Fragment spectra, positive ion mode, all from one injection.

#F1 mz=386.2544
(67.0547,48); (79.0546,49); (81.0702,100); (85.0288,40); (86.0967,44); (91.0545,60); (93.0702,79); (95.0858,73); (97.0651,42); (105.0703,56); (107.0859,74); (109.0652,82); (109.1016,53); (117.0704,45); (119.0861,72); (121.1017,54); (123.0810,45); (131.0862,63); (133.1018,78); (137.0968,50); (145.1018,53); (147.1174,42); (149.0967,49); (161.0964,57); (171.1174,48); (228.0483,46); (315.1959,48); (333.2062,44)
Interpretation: The ion is C20H36NO6+. Retention time: 3.3 min.
Peak formulas, by exact mass: 67.0547 C5H7+ | 79.0546 C6H7+ | 81.0702 C6H9+ | 85.0288 C4H5O2+ | 91.0545 C7H7+ | 93.0702 C7H9+ | 95.0858 C7H11+ | 97.0651 C6H9O+ | 105.0703 C8H9+ | 107.0859 C8H11+ | 109.0652 C7H9O+ | 109.1016 C8H13+ | 117.0704 C9H9+ | 119.0861 C9H11+ | 121.1017 C9H13+ | 123.0810 C8H11O+ | 131.0862 C10H11+ | 133.1018 C10H13+ | 137.0968 C9H13O+ | 145.1018 C11H13+ | 147.1174 C11H15+ | 149.0967 C10H13O+ | 161.0964 C11H13O+ | 171.1174 C13H15+ | 315.1959 C20H27O3+ (loss of H9NO3) | 333.2062 C20H29O4+ (loss of 2 H2O + NH3)

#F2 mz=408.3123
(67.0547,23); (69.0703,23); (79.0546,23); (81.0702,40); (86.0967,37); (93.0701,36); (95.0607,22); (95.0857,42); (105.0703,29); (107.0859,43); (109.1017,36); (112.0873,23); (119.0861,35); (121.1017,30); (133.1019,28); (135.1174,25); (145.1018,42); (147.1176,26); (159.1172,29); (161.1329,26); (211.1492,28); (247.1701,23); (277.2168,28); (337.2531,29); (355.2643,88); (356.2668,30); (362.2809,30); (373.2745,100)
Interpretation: The ion is C24H42NO4+. Retention time: 3.4 min.
Peak formulas, by exact mass: 67.0547 C5H7+ | 69.0703 C5H9+ | 79.0546 C6H7+ | 81.0702 C6H9+ | 93.0701 C7H9+ | 95.0857 C7H11+ | 105.0703 C8H9+ | 107.0859 C8H11+ | 109.1017 C8H13+ | 119.0861 C9H11+ | 121.1017 C9H13+ | 133.1019 C10H13+ | 135.1174 C10H15+ | 145.1018 C11H13+ | 147.1176 C11H15+ | 159.1172 C12H15+ | 161.1329 C12H17+ | 211.1492 C16H19+ | 247.1701 C16H23O2+ | 277.2168 C18H29O2+ | 337.2531 C24H33O+ (loss of H9NO3) | 355.2643 C24H35O2+ (loss of 2 H2O + NH3) | 373.2745 C24H37O3+ (loss of H2O + NH3)

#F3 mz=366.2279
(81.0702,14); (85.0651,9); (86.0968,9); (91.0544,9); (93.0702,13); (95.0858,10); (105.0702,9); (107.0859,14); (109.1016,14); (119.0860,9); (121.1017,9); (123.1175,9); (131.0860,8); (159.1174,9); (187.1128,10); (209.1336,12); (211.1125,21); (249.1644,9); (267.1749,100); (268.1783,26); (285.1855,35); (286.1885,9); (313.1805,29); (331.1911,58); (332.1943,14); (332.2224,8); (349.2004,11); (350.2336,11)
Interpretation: The ion is C20H32NO5+. Class: Prenol lipids. Retention time: 3.4 min.
Peak formulas, by exact mass: 81.0702 C6H9+ | 85.0651 C5H9O+ | 91.0544 C7H7+ | 93.0702 C7H9+ | 95.0858 C7H11+ | 105.0702 C8H9+ | 107.0859 C8H11+ | 109.1016 C8H13+ | 119.0860 C9H11+ | 121.1017 C9H13+ | 123.1175 C9H15+ | 131.0860 C10H11+ | 159.1174 C12H15+ | 187.1128 C13H15O+ | 249.1644 C19H21+ | 267.1749 C19H23O+ (loss of CH9NO4) | 285.1855 C19H25O2+ (loss of CH7NO3) | 313.1805 C20H25O3+ (loss of 2 H2O + NH3) | 331.1911 C20H27O4+ (loss of H2O + NH3)

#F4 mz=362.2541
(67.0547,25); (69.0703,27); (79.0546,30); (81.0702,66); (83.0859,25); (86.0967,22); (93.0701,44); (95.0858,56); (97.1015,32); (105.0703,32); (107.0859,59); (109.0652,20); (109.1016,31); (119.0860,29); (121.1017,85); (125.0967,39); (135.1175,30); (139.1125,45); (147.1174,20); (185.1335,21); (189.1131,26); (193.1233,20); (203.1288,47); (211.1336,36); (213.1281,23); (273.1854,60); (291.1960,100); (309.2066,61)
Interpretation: The ion is C18H36NO6+. Retention time: 3.5 min.
Peak formulas, by exact mass: 67.0547 C5H7+ | 69.0703 C5H9+ | 79.0546 C6H7+ | 81.0702 C6H9+ | 83.0859 C6H11+ | 93.0701 C7H9+ | 95.0858 C7H11+ | 97.1015 C7H13+ | 105.0703 C8H9+ | 107.0859 C8H11+ | 109.0652 C7H9O+ | 109.1016 C8H13+ | 119.0860 C9H11+ | 121.1017 C9H13+ | 125.0967 C8H13O+ | 135.1175 C10H15+ | 139.1125 C9H15O+ | 147.1174 C11H15+ | 185.1335 C14H17+ | 189.1131 C9H17O4+ | 193.1233 C12H17O2+ | 203.1288 C10H19O4+ | 273.1854 C18H25O2+ (loss of H11NO4) | 291.1960 C18H27O3+ (loss of H9NO3) | 309.2066 C18H29O4+ (loss of 2 H2O + NH3)

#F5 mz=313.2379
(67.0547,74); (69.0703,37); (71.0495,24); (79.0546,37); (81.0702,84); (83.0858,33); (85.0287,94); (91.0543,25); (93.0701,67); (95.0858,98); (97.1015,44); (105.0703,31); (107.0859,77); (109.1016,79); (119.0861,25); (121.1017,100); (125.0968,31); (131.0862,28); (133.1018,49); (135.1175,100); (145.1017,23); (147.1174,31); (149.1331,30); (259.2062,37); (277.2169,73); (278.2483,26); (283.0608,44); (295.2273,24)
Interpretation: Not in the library, but it fragments like FA 18:2;O offset by +15.9949 = +O. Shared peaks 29, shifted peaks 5. Likely C18H32O4, observed as [M+H]+. Probably an extra oxygen (hydroxylated or oxidized form); the site is not known. Treat the relationship as a lead only. Retention time: 3.6 min.
Peak formulas, by exact mass: 67.0547 C5H7+ | 69.0703 C5H9+ | 71.0495 C4H7O+ | 79.0546 C6H7+ | 81.0702 C6H9+ | 83.0858 C6H11+ | 85.0287 C4H5O2+ | 91.0543 C7H7+ | 93.0701 C7H9+ | 95.0858 C7H11+ | 97.1015 C7H13+ | 105.0703 C8H9+ | 107.0859 C8H11+ | 109.1016 C8H13+ | 119.0861 C9H11+ | 121.1017 C9H13+ | 125.0968 C8H13O+ | 131.0862 C10H11+ | 133.1018 C10H13+ | 135.1175 C10H15+ | 145.1017 C11H13+ | 147.1174 C11H15+ | 149.1331 C11H17+ | 259.2062 C18H27O+ (loss of 3 H2O) | 277.2169 C18H29O2+ (loss of 2 H2O) | 295.2273 C18H31O3+ (loss of H2O)

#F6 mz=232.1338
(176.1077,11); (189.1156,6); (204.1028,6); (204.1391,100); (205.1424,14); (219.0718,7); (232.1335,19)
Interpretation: The ion is C14H18NO2+. Retention time: 3.6 min.
Peak formulas, by exact mass: 176.1077 C11H14NO+ (loss of C3H4O) | 204.1028 C12H14NO2+ (loss of C2H4) | 204.1391 C13H18NO+ (loss of CO) | 232.1335 C14H18NO2+ (precursor)

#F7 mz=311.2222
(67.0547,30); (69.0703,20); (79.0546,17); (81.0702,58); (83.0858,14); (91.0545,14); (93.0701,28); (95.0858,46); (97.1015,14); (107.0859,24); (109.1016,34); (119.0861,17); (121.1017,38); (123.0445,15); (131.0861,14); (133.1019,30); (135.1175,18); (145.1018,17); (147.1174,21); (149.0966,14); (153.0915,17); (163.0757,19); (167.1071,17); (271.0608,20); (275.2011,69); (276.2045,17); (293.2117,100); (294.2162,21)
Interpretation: The ion is C18H31O4+. Class: Fatty Acyls. Retention time: 3.6 min.
Peak formulas, by exact mass: 67.0547 C5H7+ | 69.0703 C5H9+ | 79.0546 C6H7+ | 81.0702 C6H9+ | 83.0858 C6H11+ | 91.0545 C7H7+ | 93.0701 C7H9+ | 95.0858 C7H11+ | 97.1015 C7H13+ | 107.0859 C8H11+ | 109.1016 C8H13+ | 119.0861 C9H11+ | 121.1017 C9H13+ | 123.0445 C7H7O2+ | 131.0861 C10H11+ | 133.1019 C10H13+ | 135.1175 C10H15+ | 145.1018 C11H13+ | 147.1174 C11H15+ | 149.0966 C10H13O+ | 153.0915 C9H13O2+ | 163.0757 C10H11O2+ | 167.1071 C10H15O2+ | 275.2011 C18H27O2+ (loss of 2 H2O) | 293.2117 C18H29O3+ (loss of H2O)

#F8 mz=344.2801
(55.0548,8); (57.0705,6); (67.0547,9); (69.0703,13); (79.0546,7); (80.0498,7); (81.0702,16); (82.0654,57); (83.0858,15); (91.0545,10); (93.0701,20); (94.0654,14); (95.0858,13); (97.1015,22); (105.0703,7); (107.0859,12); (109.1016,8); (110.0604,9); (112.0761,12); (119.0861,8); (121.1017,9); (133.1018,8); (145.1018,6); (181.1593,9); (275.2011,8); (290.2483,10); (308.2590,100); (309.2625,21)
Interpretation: The ion is C19H38NO4+. Retention time: 3.6 min.
Peak formulas, by exact mass: 55.0548 C4H7+ | 57.0705 C4H9+ | 67.0547 C5H7+ | 69.0703 C5H9+ | 79.0546 C6H7+ | 80.0498 C5H6N+ | 81.0702 C6H9+ | 82.0654 C5H8N+ | 83.0858 C6H11+ | 91.0545 C7H7+ | 93.0701 C7H9+ | 94.0654 C6H8N+ | 95.0858 C7H11+ | 97.1015 C7H13+ | 105.0703 C8H9+ | 107.0859 C8H11+ | 109.1016 C8H13+ | 110.0604 C6H8NO+ | 112.0761 C6H10NO+ | 119.0861 C9H11+ | 121.1017 C9H13+ | 133.1018 C10H13+ | 145.1018 C11H13+ | 181.1593 C12H21O+ | 290.2483 C19H32NO+ (loss of 3 H2O) | 308.2590 C19H34NO2+ (loss of 2 H2O)

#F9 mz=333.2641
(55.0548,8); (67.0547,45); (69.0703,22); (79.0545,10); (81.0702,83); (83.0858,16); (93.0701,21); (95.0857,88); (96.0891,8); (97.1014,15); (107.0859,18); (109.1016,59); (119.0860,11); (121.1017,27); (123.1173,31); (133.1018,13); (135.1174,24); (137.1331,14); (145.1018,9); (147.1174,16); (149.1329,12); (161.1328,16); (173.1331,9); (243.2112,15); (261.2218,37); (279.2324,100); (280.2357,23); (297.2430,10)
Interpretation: Ion C18H37O5+, likely [M+H]+ of C18H36O5; structure open. Class: Fatty Acyls. Retention time: 3.7 min.
Peak formulas, by exact mass: 55.0548 C4H7+ | 67.0547 C5H7+ | 69.0703 C5H9+ | 79.0545 C6H7+ | 81.0702 C6H9+ | 83.0858 C6H11+ | 93.0701 C7H9+ | 95.0857 C7H11+ | 97.1014 C7H13+ | 107.0859 C8H11+ | 109.1016 C8H13+ | 119.0860 C9H11+ | 121.1017 C9H13+ | 123.1173 C9H15+ | 133.1018 C10H13+ | 135.1174 C10H15+ | 137.1331 C10H17+ | 145.1018 C11H13+ | 147.1174 C11H15+ | 149.1329 C11H17+ | 161.1328 C12H17+ | 173.1331 C13H17+ | 243.2112 C18H27+ (loss of H10O5) | 261.2218 C18H29O+ (loss of H8O4) | 279.2324 C18H31O2+ (loss of 3 H2O) | 297.2430 C18H33O3+ (loss of 2 H2O)
Candidates for C18H36O5 [M+H]+, with the chance of each: CCCCCC(O)C(O)CC(O)CCCCCCCCC(=O)O (in silico) 5% | 9,10,13-trihydroxystearic acid, CCCCCC(O)CCC(O)C(O)CCCCCCCC(=O)O 4% | 9,12,13-trihydroxyoctadecanoic acid, CCCCCC(O)C(O)CCC(O)CCCCCCCC(=O)O (in silico) 3% | something else 88%

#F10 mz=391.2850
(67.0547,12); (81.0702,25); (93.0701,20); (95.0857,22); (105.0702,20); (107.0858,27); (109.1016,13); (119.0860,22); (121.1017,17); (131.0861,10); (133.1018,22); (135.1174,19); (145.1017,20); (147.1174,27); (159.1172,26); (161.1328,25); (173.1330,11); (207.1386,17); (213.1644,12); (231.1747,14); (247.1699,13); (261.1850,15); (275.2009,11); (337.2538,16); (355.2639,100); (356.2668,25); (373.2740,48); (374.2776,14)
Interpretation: The ion is C24H39O4+. Class: Steroids and steroid derivatives. Retention time: 3.7 min.
Peak formulas, by exact mass: 67.0547 C5H7+ | 81.0702 C6H9+ | 93.0701 C7H9+ | 95.0857 C7H11+ | 105.0702 C8H9+ | 107.0858 C8H11+ | 109.1016 C8H13+ | 119.0860 C9H11+ | 121.1017 C9H13+ | 131.0861 C10H11+ | 133.1018 C10H13+ | 135.1174 C10H15+ | 145.1017 C11H13+ | 147.1174 C11H15+ | 159.1172 C12H15+ | 161.1328 C12H17+ | 173.1330 C13H17+ | 207.1386 C13H19O2+ | 213.1644 C16H21+ | 231.1747 C16H23O+ | 247.1699 C16H23O2+ | 261.1850 C17H25O2+ | 275.2009 C18H27O2+ | 337.2538 C24H33O+ (loss of 3 H2O) | 355.2639 C24H35O2+ (loss of 2 H2O) | 373.2740 C24H37O3+ (loss of H2O)

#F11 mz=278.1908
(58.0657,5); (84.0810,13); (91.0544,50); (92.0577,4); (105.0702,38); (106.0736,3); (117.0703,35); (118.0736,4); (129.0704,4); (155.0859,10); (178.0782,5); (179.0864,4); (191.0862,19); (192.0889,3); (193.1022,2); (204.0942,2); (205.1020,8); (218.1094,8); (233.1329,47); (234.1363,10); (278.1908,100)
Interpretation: C20H23N, seen as [M+H]+. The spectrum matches Amitriptyline, CN(C)CCC=C1c2ccccc2CCc2ccccc21 (MSI level 2). Belongs to Dibenzocycloheptenes. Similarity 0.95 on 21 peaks. Retention time: 3.7 min.
Peak formulas, by exact mass: 58.0657 C3H8N+ dimethyliminium | 84.0810 C5H10N+ | 91.0544 C7H7+ benzyl/tropylium | 105.0702 C8H9+ | 117.0703 C9H9+ | 129.0704 C10H9+ | 155.0859 C12H11+ | 179.0864 C14H11+ (loss of C6H13N) | 191.0862 C15H11+ (loss of C5H13N) | 193.1022 C15H13+ (loss of C5H11N) | 205.1020 C16H13+ (piece *C=C1c2ccccc2CCc2ccccc21) | 218.1094 C17H14+• | 233.1329 C18H17+ (loss of C2H7N) | 278.1908 C20H24N+ (precursor)

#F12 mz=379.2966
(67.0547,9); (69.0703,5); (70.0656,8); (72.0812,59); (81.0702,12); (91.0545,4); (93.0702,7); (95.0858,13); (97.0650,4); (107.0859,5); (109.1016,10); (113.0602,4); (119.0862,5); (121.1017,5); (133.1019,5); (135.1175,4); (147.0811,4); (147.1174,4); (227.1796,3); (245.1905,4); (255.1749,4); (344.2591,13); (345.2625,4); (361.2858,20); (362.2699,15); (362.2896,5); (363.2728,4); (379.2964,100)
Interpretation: Ion C22H39N2O3+, likely [M+H]+ of C22H38N2O3; structure open. Retention time: 3.8 min.
Peak formulas, by exact mass: 67.0547 C5H7+ | 69.0703 C5H9+ | 70.0656 C4H8N+ | 72.0812 C4H10N+ | 81.0702 C6H9+ | 91.0545 C7H7+ | 93.0702 C7H9+ | 95.0858 C7H11+ | 97.0650 C6H9O+ | 107.0859 C8H11+ | 109.1016 C8H13+ | 113.0602 C6H9O2+ | 119.0862 C9H11+ | 121.1017 C9H13+ | 133.1019 C10H13+ | 135.1175 C10H15+ | 147.0811 C10H11O+ | 147.1174 C11H15+ | 245.1905 C17H25O+ | 344.2591 C22H34NO2+ (loss of H2O + NH3) | 361.2858 C22H37N2O2+ (loss of H2O) | 362.2699 C22H36NO3+ (loss of NH3) | 379.2964 C22H39N2O3+ (precursor)

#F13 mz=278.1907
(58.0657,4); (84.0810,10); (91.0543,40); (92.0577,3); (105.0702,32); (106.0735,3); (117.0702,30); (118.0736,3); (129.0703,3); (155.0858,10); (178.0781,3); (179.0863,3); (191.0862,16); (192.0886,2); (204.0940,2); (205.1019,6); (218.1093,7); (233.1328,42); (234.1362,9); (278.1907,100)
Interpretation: C20H23N, seen as [M+H]+. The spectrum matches Amitriptyline, c1ccc2c(c1)CCc1ccccc1C2=CCCN(C)C (MSI level 2). Class: Benzenoids / Dibenzocycloheptenes. Retention time: 3.9 min.
Peak formulas, by exact mass: 58.0657 C3H8N+ dimethyliminium | 84.0810 C5H10N+ | 91.0543 C7H7+ benzyl/tropylium | 105.0702 C8H9+ | 117.0702 C9H9+ | 129.0703 C10H9+ | 155.0858 C12H11+ | 179.0863 C14H11+ (loss of C6H13N) | 191.0862 C15H11+ (loss of C5H13N) | 205.1019 C16H13+ (piece *C=C1c2ccccc2CCc2ccccc21) | 218.1093 C17H14+• | 233.1328 C18H17+ (loss of C2H7N) | 278.1907 C20H24N+ (precursor)

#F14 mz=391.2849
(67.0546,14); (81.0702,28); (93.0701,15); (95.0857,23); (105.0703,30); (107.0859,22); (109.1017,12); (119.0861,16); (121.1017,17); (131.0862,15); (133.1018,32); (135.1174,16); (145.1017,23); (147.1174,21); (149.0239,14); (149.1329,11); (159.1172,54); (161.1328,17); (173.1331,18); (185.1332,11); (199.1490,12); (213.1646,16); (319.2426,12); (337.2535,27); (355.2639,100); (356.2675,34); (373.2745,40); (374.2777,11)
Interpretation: cholic acid, C24H40O5, [M+H-H2O]+, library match (level 2). SMILES CC(CCC(=O)O)C1CCC2C3C(O)CC4CC(O)CCC4(C)C3CC(O)C12C Alternative with the same formula: Muricholic acid (CC(CCC(=O)O)C1CCC2C3C(O)C(O)C4CC(O)CCC4(C)C3CCC12C). Class: Lipids and lipid-like molecules > Steroids and steroid derivatives. Retention time: 4.1 min.
Peak formulas, by exact mass: 67.0546 C5H7+ | 81.0702 C6H9+ | 93.0701 C7H9+ | 95.0857 C7H11+ | 105.0703 C8H9+ | 107.0859 C8H11+ | 109.1017 C8H13+ | 119.0861 C9H11+ | 121.1017 C9H13+ | 131.0862 C10H11+ | 133.1018 C10H13+ | 135.1174 C10H15+ | 145.1017 C11H13+ | 147.1174 C11H15+ | 149.1329 C11H17+ | 159.1172 C12H15+ | 161.1328 C12H17+ | 173.1331 C13H17+ | 185.1332 C14H17+ | 199.1490 C15H19+ | 213.1646 C16H21+ | 337.2535 C24H33O+ (loss of 3 H2O) | 355.2639 C24H35O2+ (loss of 2 H2O) | 373.2745 C24H37O3+ (loss of H2O)

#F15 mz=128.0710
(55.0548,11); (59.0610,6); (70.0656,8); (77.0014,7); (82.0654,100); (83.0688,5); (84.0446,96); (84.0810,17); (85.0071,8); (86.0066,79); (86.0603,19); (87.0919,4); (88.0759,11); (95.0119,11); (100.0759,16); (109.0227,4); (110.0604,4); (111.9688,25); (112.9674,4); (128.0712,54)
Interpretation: The ion is C6H10NO2+. Retention time: 4.1 min.
Peak formulas, by exact mass: 55.0548 C4H7+ (loss of C2H3NO2) | 70.0656 C4H8N+ (loss of C2H2O2) | 82.0654 C5H8N+ (loss of CH2O2) | 84.0446 C4H6NO+ (loss of C2H4O) | 84.0810 C5H10N+ (loss of CO2) | 86.0603 C4H8NO+ (loss of C2H2O) | 100.0759 C5H10NO+ (loss of CO) | 110.0604 C6H8NO+ (loss of H2O) | 128.0712 C6H10NO2+ (precursor)

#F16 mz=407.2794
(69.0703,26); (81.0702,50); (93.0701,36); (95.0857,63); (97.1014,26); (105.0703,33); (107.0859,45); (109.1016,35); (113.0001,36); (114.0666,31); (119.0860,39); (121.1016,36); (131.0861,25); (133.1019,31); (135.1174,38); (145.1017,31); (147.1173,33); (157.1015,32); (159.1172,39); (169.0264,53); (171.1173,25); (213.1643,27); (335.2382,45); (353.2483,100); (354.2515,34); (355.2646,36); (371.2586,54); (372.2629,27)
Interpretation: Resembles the [M+H-H2O]+ spectrum of a known compound (CC1CCC2(CO)C(C(=O)O)=CCCC2C1(C)CCC(CO)CCO, m/z 337.2373); the precursor differs by +C4H6O. (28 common, 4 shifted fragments) Ion formula C24H39O5+. Treat the relationship as a lead only. Retention time: 4.1 min.
Peak formulas, by exact mass: 69.0703 C5H9+ | 81.0702 C6H9+ | 93.0701 C7H9+ | 95.0857 C7H11+ | 105.0703 C8H9+ | 107.0859 C8H11+ | 109.1016 C8H13+ | 119.0860 C9H11+ | 121.1016 C9H13+ | 131.0861 C10H11+ | 133.1019 C10H13+ | 135.1174 C10H15+ | 145.1017 C11H13+ | 147.1173 C11H15+ | 157.1015 C12H13+ | 159.1172 C12H15+ | 171.1173 C13H15+ | 213.1643 C16H21+ | 335.2382 C24H31O+ (loss of H8O4) | 353.2483 C24H33O2+ (loss of 3 H2O) | 371.2586 C24H35O3+ (loss of 2 H2O)

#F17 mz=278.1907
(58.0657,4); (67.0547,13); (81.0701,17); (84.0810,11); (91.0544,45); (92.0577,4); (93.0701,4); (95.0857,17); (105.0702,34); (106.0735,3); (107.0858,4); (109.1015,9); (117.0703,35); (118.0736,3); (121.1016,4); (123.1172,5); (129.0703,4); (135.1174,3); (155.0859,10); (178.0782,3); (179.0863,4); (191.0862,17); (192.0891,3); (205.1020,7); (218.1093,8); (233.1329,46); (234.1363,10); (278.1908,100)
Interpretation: Tentative: Amitriptyline (C20H23N, [M+H]+), CN(C)CCC=C1c2ccccc2CCc2ccccc21, or a close isomer. Compound class: Dibenzocycloheptenes. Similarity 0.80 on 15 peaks. Retention time: 4.3 min.
Peak formulas, by exact mass: 58.0657 C3H8N+ | 84.0810 C5H10N+ | 91.0544 C7H7+ | 105.0702 C8H9+ | 117.0703 C9H9+ | 129.0703 C10H9+ | 155.0859 C12H11+ | 179.0863 C14H11+ (loss of C6H13N) | 191.0862 C15H11+ (loss of C5H13N) | 205.1020 C16H13+ (loss of C4H11N) | 218.1093 C17H14+• | 233.1329 C18H17+ (loss of C2H7N) | 278.1908 C20H24N+ (precursor)

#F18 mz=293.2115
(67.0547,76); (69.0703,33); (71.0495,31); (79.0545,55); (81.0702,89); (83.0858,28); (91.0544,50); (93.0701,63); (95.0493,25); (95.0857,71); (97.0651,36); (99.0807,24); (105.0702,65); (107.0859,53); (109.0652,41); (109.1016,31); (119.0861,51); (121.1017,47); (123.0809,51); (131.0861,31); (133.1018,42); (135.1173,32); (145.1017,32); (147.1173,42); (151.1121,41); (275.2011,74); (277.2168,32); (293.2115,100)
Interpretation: The ion is C18H29O3+. Class: Fatty Acyls. Retention time: 4.3 min.
Peak formulas, by exact mass: 67.0547 C5H7+ | 69.0703 C5H9+ | 71.0495 C4H7O+ | 79.0545 C6H7+ | 81.0702 C6H9+ | 83.0858 C6H11+ | 91.0544 C7H7+ | 93.0701 C7H9+ | 95.0493 C6H7O+ | 95.0857 C7H11+ | 97.0651 C6H9O+ | 99.0807 C6H11O+ | 105.0702 C8H9+ | 107.0859 C8H11+ | 109.0652 C7H9O+ | 109.1016 C8H13+ | 119.0861 C9H11+ | 121.1017 C9H13+ | 123.0809 C8H11O+ | 131.0861 C10H11+ | 133.1018 C10H13+ | 135.1173 C10H15+ | 145.1017 C11H13+ | 147.1173 C11H15+ | 151.1121 C10H15O+ | 275.2011 C18H27O2+ (loss of H2O) | 293.2115 C18H29O3+ (precursor)

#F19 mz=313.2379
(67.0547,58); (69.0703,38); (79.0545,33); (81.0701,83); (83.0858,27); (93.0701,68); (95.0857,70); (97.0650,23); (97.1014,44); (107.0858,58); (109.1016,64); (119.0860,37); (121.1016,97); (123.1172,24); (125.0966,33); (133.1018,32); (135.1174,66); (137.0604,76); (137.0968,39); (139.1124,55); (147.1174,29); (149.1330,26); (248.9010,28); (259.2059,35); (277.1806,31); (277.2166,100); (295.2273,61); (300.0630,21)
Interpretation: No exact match. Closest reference: FA 18:2;O3 ([M+H-H2O]+ 311.2217), shifted by +2.0157 (+H2). 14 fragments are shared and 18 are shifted. Ion formula C18H33O4+. Treat the relationship as a lead only. Retention time: 4.4 min.
Peak formulas, by exact mass: 67.0547 C5H7+ | 69.0703 C5H9+ | 79.0545 C6H7+ | 81.0701 C6H9+ | 83.0858 C6H11+ | 93.0701 C7H9+ | 95.0857 C7H11+ | 97.0650 C6H9O+ | 97.1014 C7H13+ | 107.0858 C8H11+ | 109.1016 C8H13+ | 119.0860 C9H11+ | 121.1016 C9H13+ | 123.1172 C9H15+ | 125.0966 C8H13O+ | 133.1018 C10H13+ | 135.1174 C10H15+ | 137.0968 C9H13O+ | 139.1124 C9H15O+ | 147.1174 C11H15+ | 149.1330 C11H17+ | 259.2059 C18H27O+ (loss of 3 H2O) | 277.2166 C18H29O2+ (loss of 2 H2O) | 295.2273 C18H31O3+ (loss of H2O)

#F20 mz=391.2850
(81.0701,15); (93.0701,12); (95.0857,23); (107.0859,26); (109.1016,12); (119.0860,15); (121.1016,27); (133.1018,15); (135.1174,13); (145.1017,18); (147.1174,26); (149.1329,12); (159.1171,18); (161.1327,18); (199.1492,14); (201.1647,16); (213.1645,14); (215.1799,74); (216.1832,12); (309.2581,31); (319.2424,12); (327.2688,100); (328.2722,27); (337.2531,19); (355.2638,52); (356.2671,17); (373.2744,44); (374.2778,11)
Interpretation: C24H38O4, seen as [M+H]+. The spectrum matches 12-Ketolithocholic acid, C1C(=O)C2(C)C(C(C)CCC(=O)O)CCC2C2CCC3CC(O)CCC3(C)C12 (MSI level 2). (Lipids and lipid-like molecules / Steroids and steroid derivatives). Retention time: 4.4 min.
Peak formulas, by exact mass: 95.0857 C7H11+ | 107.0859 C8H11+ | 109.1016 C8H13+ | 119.0860 C9H11+ | 121.1016 C9H13+ | 133.1018 C10H13+ | 135.1174 C10H15+ | 145.1017 C11H13+ | 147.1174 C11H15+ | 149.1329 C11H17+ | 159.1171 C12H15+ | 161.1327 C12H17+ | 199.1492 C15H19+ | 201.1647 C15H21+ | 213.1645 C16H21+ | 215.1799 C16H23+ | 309.2581 C23H33+ (loss of CH6O4) | 319.2424 C24H31+ (loss of H8O4) | 327.2688 C23H35O+ (loss of CH2O2 + H2O) | 337.2531 C24H33O+ (loss of 3 H2O) | 355.2638 C24H35O2+ (loss of 2 H2O) | 373.2744 C24H37O3+ (loss of H2O)

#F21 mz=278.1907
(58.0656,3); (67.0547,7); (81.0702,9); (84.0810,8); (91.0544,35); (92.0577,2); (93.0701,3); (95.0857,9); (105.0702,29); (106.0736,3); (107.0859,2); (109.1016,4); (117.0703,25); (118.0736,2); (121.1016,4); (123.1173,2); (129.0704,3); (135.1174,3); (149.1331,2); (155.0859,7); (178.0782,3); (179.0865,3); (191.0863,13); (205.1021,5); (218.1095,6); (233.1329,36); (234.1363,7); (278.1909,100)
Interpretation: [M+H]+ of C20H23N. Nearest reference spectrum Amitriptyline, c1cccc2c1C(=CCCN(C)C)c1ccccc1CC2; the fit is partial, so an isomer is as likely. Belongs to Dibenzocycloheptenes. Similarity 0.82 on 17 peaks. Retention time: 4.4 min.
Peak formulas, by exact mass: 58.0656 C3H8N+ | 84.0810 C5H10N+ | 91.0544 C7H7+ | 105.0702 C8H9+ | 117.0703 C9H9+ | 129.0704 C10H9+ | 155.0859 C12H11+ | 179.0865 C14H11+ (loss of C6H13N) | 191.0863 C15H11+ (loss of C5H13N) | 205.1021 C16H13+ (loss of C4H11N) | 218.1095 C17H14+• | 233.1329 C18H17+ (loss of C2H7N) | 278.1909 C20H24N+ (precursor)

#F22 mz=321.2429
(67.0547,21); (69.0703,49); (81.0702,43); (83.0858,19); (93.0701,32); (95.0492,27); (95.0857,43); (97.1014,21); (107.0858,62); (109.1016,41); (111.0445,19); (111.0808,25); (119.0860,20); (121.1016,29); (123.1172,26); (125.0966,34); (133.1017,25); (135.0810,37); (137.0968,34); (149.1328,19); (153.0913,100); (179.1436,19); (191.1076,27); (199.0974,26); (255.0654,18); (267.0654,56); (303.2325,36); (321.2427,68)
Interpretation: The ion is C20H33O3+. Retention time: 4.5 min.
Peak formulas, by exact mass: 67.0547 C5H7+ | 69.0703 C5H9+ | 81.0702 C6H9+ | 83.0858 C6H11+ | 93.0701 C7H9+ | 95.0492 C6H7O+ | 95.0857 C7H11+ | 97.1014 C7H13+ | 107.0858 C8H11+ | 109.1016 C8H13+ | 111.0445 C6H7O2+ | 111.0808 C7H11O+ | 119.0860 C9H11+ | 121.1016 C9H13+ | 123.1172 C9H15+ | 125.0966 C8H13O+ | 133.1017 C10H13+ | 135.0810 C9H11O+ | 137.0968 C9H13O+ | 149.1328 C11H17+ | 153.0913 C9H13O2+ | 179.1436 C12H19O+ | 191.1076 C12H15O2+ | 303.2325 C20H31O2+ (loss of H2O) | 321.2427 C20H33O3+ (precursor)

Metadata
Sample origin: Mus musculus
Instrument: Q-Exactive
Study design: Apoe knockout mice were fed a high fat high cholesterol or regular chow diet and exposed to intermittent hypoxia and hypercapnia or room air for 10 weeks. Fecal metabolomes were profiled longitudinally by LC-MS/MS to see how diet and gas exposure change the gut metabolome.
Genotype: Apoe knockout
Material: feces
Dataset: ApoEKO IHC mousegut
Repository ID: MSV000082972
